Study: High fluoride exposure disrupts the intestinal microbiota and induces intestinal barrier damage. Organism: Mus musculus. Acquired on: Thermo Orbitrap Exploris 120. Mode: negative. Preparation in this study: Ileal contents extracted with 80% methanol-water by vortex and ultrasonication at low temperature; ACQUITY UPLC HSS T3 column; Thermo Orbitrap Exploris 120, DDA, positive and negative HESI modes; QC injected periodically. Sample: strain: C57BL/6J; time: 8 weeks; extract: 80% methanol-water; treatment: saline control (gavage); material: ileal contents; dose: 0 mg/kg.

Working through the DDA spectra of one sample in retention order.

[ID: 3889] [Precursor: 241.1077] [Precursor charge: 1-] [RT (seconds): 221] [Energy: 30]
181.0866 (999)[C10H13O3- (loss of C2H4O2)]  241.1075 (832)[precursor]  59.0137 (252)[C2H3O2-]
179.1074 (78)[C11H15O2- (loss of CH2O3)]  223.0972 (63)[C12H15O4- (loss of H2O)]  74.0247 (51)
83.0500 (47)[C5H7O-]
//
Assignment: Ion formula C12H17O5-; adduct and structure open.

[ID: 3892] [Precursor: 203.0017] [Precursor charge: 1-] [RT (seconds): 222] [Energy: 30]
203.0017 (999)[precursor]  123.0450 (940)[C7H7O2- (loss of SO3)]  79.9573 (211)
59.0137 (164)[C2H3O2-]  80.9653 (62)[HO3S-]
//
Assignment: Ion C7H7O5S-, likely [M-H]- of C7H8O5S; structure open.

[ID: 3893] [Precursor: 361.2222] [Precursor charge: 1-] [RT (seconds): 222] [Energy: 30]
361.2216 (999)[precursor]  201.1125 (100)[C10H17O4-]  171.1024 (96)[C9H15O3-]
273.1704 (75)[C14H25O5- (loss of C4H8O2)]  80.9650 (58)  237.1488 (45)
279.1598 (31)[C16H23O4- (loss of C2H10O3)]  343.2105 (31)  83.0500 (27)[C5H7O-]
101.0607 (27)[C5H9O2-]  153.0921 (23)[C9H13O2-]  87.0451 (20)[C4H7O2-]
79.9577 (15)  303.1824 (14)  325.1998 (13)
124.0522 (13)[C7H8O2-•]  163.0395 (12)[C9H7O3-]  151.0394 (12)[C8H7O3-]
//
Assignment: Ion C18H33O7-, likely [M-H]- of C18H34O7; structure open.

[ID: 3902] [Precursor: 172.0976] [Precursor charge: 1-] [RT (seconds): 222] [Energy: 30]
130.0871 (999)[C6H12NO2- (loss of C2H2O)]  172.0975 (387)[precursor]
//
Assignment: Ion C8H14NO3-, likely [M-H]- of C8H15NO3; structure open.
Ranked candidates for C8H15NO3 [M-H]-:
  31% N-acetyl-l-leucine, CC(=O)NC(CC(C)C)C(=O)O
  7% N-Acetyl-allo-isoleucine, CCC(C)C(NC(C)=O)C(=O)O
  4% N-acetyl-d-norleucine, CCCCC(NC(C)=O)C(=O)O
  58% none of these

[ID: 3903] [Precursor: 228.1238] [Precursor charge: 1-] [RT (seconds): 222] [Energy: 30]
74.0246 (999)[C2H4NO2-]  228.1234 (272)[precursor]  184.1336 (70)[C10H18NO2- (loss of CO2)]
71.0501 (57)[C4H7O-]  148.0259 (45)  79.9574 (44)
//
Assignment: Ion C11H18NO4-, likely [M-H]- of C11H19NO4; structure open.
Ranked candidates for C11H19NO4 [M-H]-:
  12% CCC(=O)CCCCCC(=O)NCC(=O)O (in silico)
  88% none of these

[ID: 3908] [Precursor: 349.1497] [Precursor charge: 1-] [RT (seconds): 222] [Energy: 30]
349.1489 (999)[precursor]  173.1180 (242)[C9H17O3-]  113.0243 (189)[C5H5O3-]
75.0087 (129)[C2H3O3-]  287.1492 (105)[C14H23O6- (loss of CH2O3)]  175.0245 (69)[C6H7O6-]
85.0293 (63)[C4H5O2-]  80.9651 (51)  157.0136 (38)[C6H5O5-]
331.1393 (36)[C15H23O8- (loss of H2O)]  71.0137 (36)[C3H3O2-]  215.1285 (32)[C11H19O4-]
59.0139 (32)[C2H3O2-]  223.1344 (32)[C13H19O3-]  99.0086 (31)[C4H3O3-]
289.1288 (29)[C13H21O7- (loss of C2H4O2)]  129.0197 (21)[C5H5O4-]  87.0088 (20)[C3H3O3-]
//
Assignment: Ion formula C15H25O9-; adduct and structure open.

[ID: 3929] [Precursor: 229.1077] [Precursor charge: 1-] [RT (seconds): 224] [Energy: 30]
73.0294 (999)[C3H5O2-]  185.1180 (366)[C10H17O3- (loss of CO2)]  229.1073 (169)[precursor]
155.0709 (55)[C8H11O3- (loss of C3H6O2)]  211.0964 (54)[C11H15O4- (loss of H2O)]  80.9654 (43)
167.1076 (43)[C10H15O2- (loss of CH2O3)]
//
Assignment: Ion C11H17O5-, likely [M-H]- of C11H18O5; structure open.

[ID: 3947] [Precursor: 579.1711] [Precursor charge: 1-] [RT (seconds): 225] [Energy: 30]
285.0760 (999)[C16H13O5-]  165.0190 (118)[C8H5O4-]
//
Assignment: Ion C27H31O14-, likely [M-H]- of C27H32O14; structure open. Class: Flavonoids.
Ranked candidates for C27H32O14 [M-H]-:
  16% COc1cc(O)c2c(c1)OC(c1ccc(OC3OC(CO)C(O)C(O)C3OC3OCC(O)(CO)C3O)cc1)CC2=O (in silico)
  84% none of these
